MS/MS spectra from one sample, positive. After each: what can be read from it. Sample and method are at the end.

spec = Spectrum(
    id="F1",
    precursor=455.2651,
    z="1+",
    peak_list={330.1814: (1000, "C18H24N3O3+ (C7H11NO lost)"), 455.2654: (228, "C25H35N4O4+ (precursor)"), 331.1848: 225, 165.1025: (192, "C9H13N2O+"), 288.1708: (185, "C16H22N3O2+ (C9H13NO2 lost)"), 271.1442: (153, "C16H19N2O2+ (C9H16N2O2 lost)"), 163.0867: (103, "C9H11N2O+"), 135.0920: (67, "C8H11N2+"), 178.0866: (62, "C10H12NO2+"), 180.1022: (51, "C10H14NO2+"), 83.0857: 37, 126.0916: 34, 123.0919: 34, 270.1603: 29, 289.1744: 29, 272.1479: 27, 134.0968: 26, 179.0821: 25, 55.0547: 25, 108.0810: 25, 166.1057: 24, 312.1706: 23, 151.0868: 22}
)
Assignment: Ion formula C25H35N4O4+; adduct and structure open. Estimated probability 0.91. RT = 3.2 min

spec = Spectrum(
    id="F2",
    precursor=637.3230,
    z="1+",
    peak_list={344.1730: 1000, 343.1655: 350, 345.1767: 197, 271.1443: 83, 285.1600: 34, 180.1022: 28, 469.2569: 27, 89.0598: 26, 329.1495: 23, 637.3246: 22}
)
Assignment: Unknown. RT = 3.2 min

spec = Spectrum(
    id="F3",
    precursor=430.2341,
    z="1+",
    peak_list={138.0554: (1000, "C7H8NO2+"), 430.2346: (900, "C23H32N3O5+ (precursor)"), 245.1286: (677, "C14H17N2O2+ (C9H15NO3 lost)"), 305.1497: (551, "C16H21N2O4+ (C7H11NO lost)"), 370.2128: (169, "C21H28N3O3+ (C2H4O2 lost)"), 140.0711: (121, "C7H10NO2+"), 246.1321: 104, 306.1531: 98, 168.1021: (88, "C9H14NO2+"), 166.0864: (71, "C9H12NO2+"), 287.1391: (69, "C16H19N2O3+ (C7H13NO2 lost)"), 139.0587: 67, 180.1022: (59, "C10H14NO2+"), 126.0917: (54, "C7H12NO+"), 150.0916: (52, "C9H12NO+"), 83.0857: (52, "C6H11+"), 110.0602: (51, "C6H8NO+"), 371.2155: 43, 307.1662: 39, 412.2234: 34, 55.0547: 32, 293.1861: 26, 231.1492: 25}
)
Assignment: Ion C23H32N3O5+, likely [M+H]+ of C23H31N3O5; structure open. Estimated probability 0.84. RT = 3.1 min

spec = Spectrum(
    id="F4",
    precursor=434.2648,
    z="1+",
    peak_list={180.1022: (1000, "C10H14NO2+"), 181.0498: (521, "C9H9O4+"), 126.0916: (282, "C7H12NO+"), 233.0809: (267, "C13H13O4+"), 167.0704: (243, "C9H11O3+"), 434.2654: (240, "C23H36N3O5+ (precursor)"), 83.0857: (152, "C6H11+"), 55.0547: (115, "C4H7+"), 96.0809: (111, "C6H10N+"), 181.1054: 101, 305.1855: (88, "C17H25N2O3+ (C6H11NO2 lost)"), 107.0491: (86, "C7H7O+"), 417.1543: 83, 187.0757: (67, "C12H11O2+"), 84.0809: (65, "C5H10N+"), 168.1020: (61, "C9H14NO2+"), 150.0916: (59, "C9H12NO+"), 263.0915: (59, "C14H15O5+ (C9H21N3 lost)"), 89.0597: 58, 274.1072: (56, "C15H16NO4+ (C8H20N2O lost)"), 265.1916: (52, "C15H25N2O2+ (C8H11NO3 lost)"), 309.1805: (52, "C16H25N2O4+ (C7H11NO lost)"), 182.0533: 44, 310.1282: 41, 292.1176: 39, 122.0966: 37, 221.0812: 36, 191.1073: 32}
)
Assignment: Ion formula probably C23H36N3O5+. Estimated probability 0.84. RT = 3.2 min.
Candidates for C23H35N3O5 [M+H]+, with the chance of each: Methyl N-formylnorleucylleucylphenylalaninate, CCCCC(NC=O)C(=O)NC(CC(C)C)C(=O)NC(Cc1ccccc1)C(=O)OC (0.14) | COc1ccc(C(CNC(=O)CNC(=O)C2CCCCC2)N2CCOCC2)cc1OC (0.04) | CCC(=O)Nc1ccc2c(c1)C(=O)N(C)CC(OC)C(C)CN(C(=O)CC)C(C)CO2 (0.03) | not listed (0.79)

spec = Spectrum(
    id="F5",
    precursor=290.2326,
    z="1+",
    peak_list={227.1643: (1000, "C13H23O3+ (C2H9NO lost)"), 209.1540: (739, "C13H21O2+ (C2H11NO2 lost)"), 127.1120: (510, "C8H15O+ (C7H17NO3 lost)"), 109.1014: (452, "C8H13+ (C7H19NO4 lost)"), 126.0916: 284, 83.0857: (197, "C6H11+"), 228.1676: 187, 151.1119: (182, "C10H15O+ (C5H17NO3 lost)"), 191.1434: (139, "C13H19O+ (C2H13NO3 lost)"), 123.0807: (129, "C8H11O+ (C7H21NO3 lost)"), 210.1574: 120, 266.9954: 115, 133.1016: (108, "C10H13+ (C5H19NO4 lost)"), 237.1487: 108, 173.1328: (104, "C13H17+ (C2H15NO4 lost)"), 85.0649: (103, "C5H9O+"), 71.0494: (95, "C4H7O+"), 99.0442: (94, "C5H7O2+ (C10H25NO2 lost)"), 95.0856: (91, "C7H11+ (C8H21NO4 lost)"), 55.0547: (90, "C4H7+"), 255.1599: 90, 219.1382: 89, 127.0755: (82, "C7H11O2+ (C8H21NO2 lost)"), 153.0912: (79, "C9H13O2+ (C6H19NO2 lost)"), 107.0856: (78, "C8H11+ (C7H21NO4 lost)"), 166.0869: 77, 86.0965: 71, 125.0965: (67, "C8H13O+ (C7H19NO3 lost)")}
)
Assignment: Ion formula C15H32NO4+; adduct and structure open. Estimated probability 0.96. RT = 2.9 min

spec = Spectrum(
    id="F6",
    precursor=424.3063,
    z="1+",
    peak_list={389.2688: (1000, "C24H37O4+ (H2O + NH3 lost)"), 353.2476: (911, "C24H33O2+ (H9NO3 lost)"), 325.2527: (840, "C23H33O+ (CH9NO4 lost)"), 371.2584: (744, "C24H35O3+ (2 H2O + NH3 lost)"), 307.2421: (577, "C23H31+ (CH11NO5 lost)"), 145.1015: (576, "C11H13+"), 257.1648: 571, 301.1913: 560, 390.2726: 375, 180.1022: (354, "C10H14NO2+"), 315.1680: 323, 299.1754: 306, 354.2509: 302, 407.2796: (283, "C24H39O5+ (NH3 lost)"), 126.0916: 268, 213.1642: (266, "C16H21+"), 300.1835: 261, 83.0857: (248, "C6H11+"), 335.2372: (246, "C24H31O+ (H11NO4 lost)"), 341.2471: (202, "C23H33O2+ (CH9NO3 lost)"), 119.0858: (195, "C9H11+"), 308.2461: 171, 147.1170: (171, "C11H15+"), 133.1016: (170, "C10H13+"), 343.2636: (170, "C23H35O2+ (CH7NO3 lost)"), 199.1489: (165, "C15H19+"), 372.2624: 164, 55.0548: (162, "C4H7+")}
)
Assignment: Ion formula C24H42NO5+; adduct and structure open. Likely class: Steroids and steroid derivatives. Estimated probability 0.94. RT = 3.6 min

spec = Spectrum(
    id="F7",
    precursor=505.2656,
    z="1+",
    peak_list={72.0811: (1000, "C4H10N+"), 248.1283: (393, "C14H18NO3+"), 225.1235: (215, "C11H17N2O3+"), 231.1017: (182, "C14H15O3+"), 84.0809: (158, "C5H10N+"), 202.1232: (130, "C13H16NO+"), 55.0547: (80, "C4H7+"), 180.1023: (78, "C10H14NO2+"), 114.0551: (77, "C5H8NO2+"), 182.0816: (73, "C9H12NO3+"), 265.1550: (71, "C14H21N2O3+"), 86.0602: (70, "C4H8NO+"), 392.2176: (69, "C20H30N3O5+ (C5H7NO2 lost)"), 347.1972: (64, "C19H27N2O4+ (C6H10N2O3 lost)"), 281.1497: (64, "C14H21N2O4+"), 293.1500: (62, "C15H21N2O4+"), 249.1317: 60, 183.1498: (55, "C10H19N2O+"), 189.0915: (53, "C12H13O2+"), 183.1131: (52, "C9H15N2O2+"), 211.1442: (43, "C11H19N2O2+"), 73.0844: 43, 324.1921: 36, 296.1967: 34, 505.2657: (33, "C25H37N4O7+ (precursor)"), 275.1397: 29, 232.1052: 28, 375.1902: 27}
)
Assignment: Ion C25H37N4O7+, likely [M+H]+ of C25H36N4O7; structure open. Estimated probability 0.92. RT = 3.1 min.
Candidates for C25H36N4O7 [M+H]+, with the chance of each: CC(=O)NC(C)C(=O)NC1C(=O)NC(C(C)C)C(=O)NC(C(=O)O)Cc2ccc(cc2)OC1C(C)C (in silico) (0.15) | not listed (0.85)

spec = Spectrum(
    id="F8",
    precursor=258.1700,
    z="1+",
    peak_list={116.0708: (1000, "C5H10NO2+ (C8H14O2 lost)"), 70.0654: (397, "C4H8N+ (C9H16O4 lost)"), 258.1701: (197, "C13H24NO4+ (precursor)"), 240.1595: (157, "C13H22NO3+ (H2O lost)"), 97.1013: (97, "C7H13+ (C6H11NO4 lost)"), 117.0741: 57, 55.0547: (51, "C4H7+"), 83.0857: (50, "C6H11+ (C7H13NO4 lost)"), 125.0964: (46, "C8H13O+ (C5H11NO3 lost)"), 212.1649: (38, "C12H22NO2+ (CH2O2 lost)"), 126.0916: 31, 241.1628: 26, 107.0857: (20, "C8H11+ (C5H13NO4 lost)")}
)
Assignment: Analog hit: 3-hydroxynonanoyl proline | CCCCCCC(O)CC(=O)N1CCCC1C(=O)O | [M+H]+ | delta -14.0157 | -CH2. That gives C13H23NO4 ([M+H]+). Likely change: one CH2 fewer (demethylated form or lower homolog). The link is tentative. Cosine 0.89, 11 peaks. RT = 2.9 min

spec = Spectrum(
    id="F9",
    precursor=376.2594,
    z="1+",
    peak_list={234.1490: (1000, "C14H20NO2+ (C7H14N2O lost)"), 376.2599: (354, "C21H34N3O3+ (precursor)"), 359.2332: (323, "C21H31N2O3+ (NH3 lost)"), 168.1021: (237, "C9H14NO2+"), 235.1526: 151, 174.1281: (146, "C12H16N+"), 84.0809: (140, "C5H10N+"), 126.0916: (124, "C7H12NO+"), 360.2366: 92, 293.1860: (85, "C16H25N2O3+ (C5H9N lost)"), 251.1754: (83, "C14H23N2O2+ (C7H11NO lost)"), 83.0857: (73, "C6H11+"), 216.1385: (72, "C14H18NO+ (C7H16N2O2 lost)"), 55.0547: (51, "C4H7+"), 99.0442: (43, "C5H7O2+"), 275.1757: 40, 125.0965: 40, 150.0916: 39, 299.2119: 37, 108.0809: 37, 180.1024: 35, 111.0806: 34, 67.0546: 33, 107.0856: 33, 109.1013: 33, 153.0911: 31, 81.0701: 30, 175.1314: 30}
)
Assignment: Ion C21H34N3O3+, likely [M+H]+ of C21H33N3O3; structure open. Estimated probability 0.91. RT = 3.1 min

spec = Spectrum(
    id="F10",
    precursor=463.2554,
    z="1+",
    peak_list={72.0811: (1000, "C4H10N+"), 248.1282: (200, "C14H18NO3+"), 446.2284: (175, "C23H32N3O6+ (NH3 lost)"), 231.1018: (119, "C14H15O3+"), 202.1232: (101, "C13H16NO+"), 420.2130: (75, "C21H30N3O6+ (C2H5N lost)"), 347.1603: (73, "C18H23N2O5+ (C5H12N2O lost)"), 183.1132: (70, "C9H15N2O2+"), 55.0548: (60, "C4H7+"), 112.1122: (58, "C7H14N+"), 447.2320: 57, 155.1182: (49, "C8H15N2O+"), 182.0814: (49, "C9H12NO3+"), 84.0809: (49, "C5H10N+"), 73.0844: 46, 249.1317: 39, 346.1770: 37, 189.0916: 33, 86.0966: 32, 136.0761: 31, 463.2539: (31, "C23H35N4O6+ (precursor)"), 275.1391: 30, 265.1546: 29, 281.1502: 28, 301.1546: 27, 165.0551: 26, 293.1495: 26, 211.1446: 25}
)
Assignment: Ion C23H35N4O6+, likely [M+H]+ of C23H34N4O6; structure open. Estimated probability 0.88. RT = 2.7 min

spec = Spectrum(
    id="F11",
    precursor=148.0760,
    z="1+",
    peak_list={148.0760: (1000, "C9H10NO+ (precursor)"), 130.0655: (120, "C9H8N+ (H2O lost)"), 84.0445: (76, "C4H6NO+ (C5H4 lost)"), 105.0337: (73, "C7H5O+ (C2H5N lost)"), 120.0811: (69, "C8H10N+ (CO lost)"), 133.0526: (35, "C8H7NO+•"), 103.0544: (27, "C8H7+ (CH3NO lost)"), 130.0501: 23, 102.0552: 23, 84.0809: 21, 93.0700: (16, "C7H9+ (C2HNO lost)"), 79.0544: (15, "C6H7+ (C3H3NO lost)"), 131.0689: 14, 91.0542: (11, "C7H7+ (C2H3NO lost)"), 105.0701: (11, "C8H9+ (HNCO lost)"), 130.0867: 10, 107.0857: 8, 131.0857: 8, 121.1014: 8, 107.0492: (7, "C7H7O+ (C2H3N lost)"), 131.0493: (7, "C9H7O+ (NH3 lost)"), 121.0651: (7, "C8H9O+ (HCN lost)"), 133.0322: 7, 121.0845: 6, 106.0653: (6, "C7H8N+ (C2H2O lost)"), 104.0528: 6, 126.9723: 5}
)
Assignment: Ion C9H10NO+, likely [M+H]+ of C9H9NO; structure open. Estimated probability 0.97. RT = 3.0 min.
Candidates for C9H9NO [M+H]+, with the chance of each: 3-methyl-2-oxindole, CC1C(O)=Nc2ccccc21 (0.12) | not listed (0.88)

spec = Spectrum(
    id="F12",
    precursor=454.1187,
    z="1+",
    peak_list={162.0762: (1000, "C6H12NO4+"), 158.9764: (803, "C7H5Cl2+"), 275.0389: (543, "C16H13Cl2+ (C6H13NO5 lost)"), 129.0701: (290, "C10H9+"), 160.9734: 256, 277.0359: 234, 144.0658: (223, "C6H10NO3+"), 91.0543: (134, "C7H7+"), 97.0285: (100, "C5H5O2+"), 276.0423: 98, 127.0393: (59, "C6H7O3+"), 159.9797: 59, 163.0796: 54, 180.1021: 37, 115.0392: 35, 180.0868: 32, 130.0735: 25, 69.0338: 22}
)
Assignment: Ion C22H26Cl2NO5+, likely [M+H]+ of C22H25Cl2NO5; structure open. Estimated probability 0.98. RT = 3.6 min.
Candidates for C22H25Cl2NO5 [M+H]+, with the chance of each: OCC1OC(NC2CCC(c3ccc(Cl)c(Cl)c3)c3ccccc32)C(O)C(O)C1O (0.11) | O=C(CNC1CCC(c2ccc(Cl)c(Cl)c2)c2ccccc21)C(O)C(O)C(O)CO (in silico) (0.04) | not listed (0.85)
